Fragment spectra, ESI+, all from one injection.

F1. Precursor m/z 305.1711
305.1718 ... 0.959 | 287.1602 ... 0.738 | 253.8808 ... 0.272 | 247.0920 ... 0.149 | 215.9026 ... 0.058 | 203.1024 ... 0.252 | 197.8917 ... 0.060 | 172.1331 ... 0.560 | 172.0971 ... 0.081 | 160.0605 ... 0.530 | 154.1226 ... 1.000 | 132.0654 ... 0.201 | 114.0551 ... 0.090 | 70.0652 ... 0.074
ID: Ion C13H25N2O6+, likely [M+H]+ of C13H24N2O6; structure open. Likely class: Carboxylic acids and derivatives. Eluted at 67 s.
Chance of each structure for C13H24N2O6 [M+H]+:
- 2-[2-[bis(carboxymethyl)amino]ethyl-pentylamino]acetic acid, CCCCCN(CCN(CC(=O)O)CC(=O)O)CC(=O)O 0.32
- none of these 0.68
Annotated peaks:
- 305.1718 precursor
- 287.1602 C13H23N2O5+ (loss of H2O)
- 247.0920 C9H15N2O6+ (loss of C4H10)
- 203.1024 C8H15N2O4+ (loss of C5H10O2)
- 172.1331 C9H18NO2+ (loss of C4H7NO4)
- 172.0971 C8H14NO3+ (loss of C5H11NO3)
- 160.0605 C6H10NO4+ (loss of C7H15NO2)
- 154.1226 C9H16NO+ (loss of C4H9NO5)
- 132.0654 C5H10NO3+ (loss of C8H15NO3)
- 114.0551 C5H8NO2+ (loss of C8H17NO4)
- 70.0652 C4H8N+

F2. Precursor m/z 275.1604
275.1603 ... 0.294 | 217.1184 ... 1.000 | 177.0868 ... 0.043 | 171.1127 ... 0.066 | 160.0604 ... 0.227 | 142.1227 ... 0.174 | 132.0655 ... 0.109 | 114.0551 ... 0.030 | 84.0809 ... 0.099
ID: Ion C12H23N2O5+, likely [M+H]+ of C12H22N2O5; structure open. Likely class: Carboxylic acids and derivatives. Eluted at 131 s.
Annotated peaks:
- 275.1603 precursor
- 217.1184 C9H17N2O4+ (loss of C3H6O)
- 177.0868 C6H13N2O4+ (loss of C6H10O)
- 171.1127 C8H15N2O2+ (loss of C4H8O3)
- 160.0604 C6H10NO4+ (loss of C6H13NO)
- 142.1227 C8H16NO+ (loss of C4H7NO4)
- 132.0655 C5H10NO3+ (loss of C7H13NO2)
- 84.0809 C5H10N+ (loss of C7H13NO5)

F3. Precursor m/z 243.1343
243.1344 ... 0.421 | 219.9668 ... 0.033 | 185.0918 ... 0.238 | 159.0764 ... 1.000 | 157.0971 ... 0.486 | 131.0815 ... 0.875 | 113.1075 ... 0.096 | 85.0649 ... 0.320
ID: Ion C11H19N2O4+, likely [M+H]+ of C11H18N2O4; structure open. Likely class: Carboxylic acids and derivatives. Eluted at 130 s.
Annotated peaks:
- 243.1344 precursor
- 185.0918 C8H13N2O3+ (loss of C3H6O)
- 159.0764 C6H11N2O3+ (loss of C5H8O)
- 157.0971 C7H13N2O2+ (loss of C4H6O2)
- 131.0815 C5H11N2O2+ (loss of C6H8O2)
- 113.1075 C6H13N2+ (loss of C5H6O4)
- 85.0649 C5H9O+ (loss of C6H10N2O3)

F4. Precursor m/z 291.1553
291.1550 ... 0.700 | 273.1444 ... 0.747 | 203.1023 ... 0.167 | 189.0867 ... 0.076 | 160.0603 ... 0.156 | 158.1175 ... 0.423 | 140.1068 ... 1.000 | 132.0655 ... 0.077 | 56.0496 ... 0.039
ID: Ion C12H23N2O6+, likely [M+H]+ of C12H22N2O6; structure open. Likely class: Carboxylic acids and derivatives. Eluted at 65 s.
Annotated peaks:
- 291.1550 precursor
- 273.1444 C12H21N2O5+ (loss of H2O)
- 203.1023 C8H15N2O4+ (loss of C4H8O2)
- 189.0867 C7H13N2O4+ (loss of C5H10O2)
- 160.0603 C6H10NO4+ (loss of C6H13NO2)
- 158.1175 C8H16NO2+ (loss of C4H7NO4)
- 140.1068 C8H14NO+ (loss of C4H9NO5)
- 132.0655 C5H10NO3+ (loss of C7H13NO3)

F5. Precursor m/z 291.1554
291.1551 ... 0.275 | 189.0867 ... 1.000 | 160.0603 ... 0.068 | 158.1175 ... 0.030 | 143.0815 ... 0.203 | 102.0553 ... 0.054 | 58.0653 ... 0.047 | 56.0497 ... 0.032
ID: Ion C12H23N2O6+, likely [M+H]+ of C12H22N2O6; structure open. Likely class: Carboxylic acids and derivatives. Eluted at 130 s.
Annotated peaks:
- 291.1551 precursor
- 189.0867 C7H13N2O4+ (loss of C5H10O2)
- 160.0603 C6H10NO4+ (loss of C6H13NO2)
- 143.0815 C6H11N2O2+ (loss of C6H12O4)
- 102.0553 C4H8NO2+ (loss of C8H15NO4)
- 58.0653 C3H8N+

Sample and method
Species named by the depositors: Cyanobacteria
Instrument: Q Exactive
Preparation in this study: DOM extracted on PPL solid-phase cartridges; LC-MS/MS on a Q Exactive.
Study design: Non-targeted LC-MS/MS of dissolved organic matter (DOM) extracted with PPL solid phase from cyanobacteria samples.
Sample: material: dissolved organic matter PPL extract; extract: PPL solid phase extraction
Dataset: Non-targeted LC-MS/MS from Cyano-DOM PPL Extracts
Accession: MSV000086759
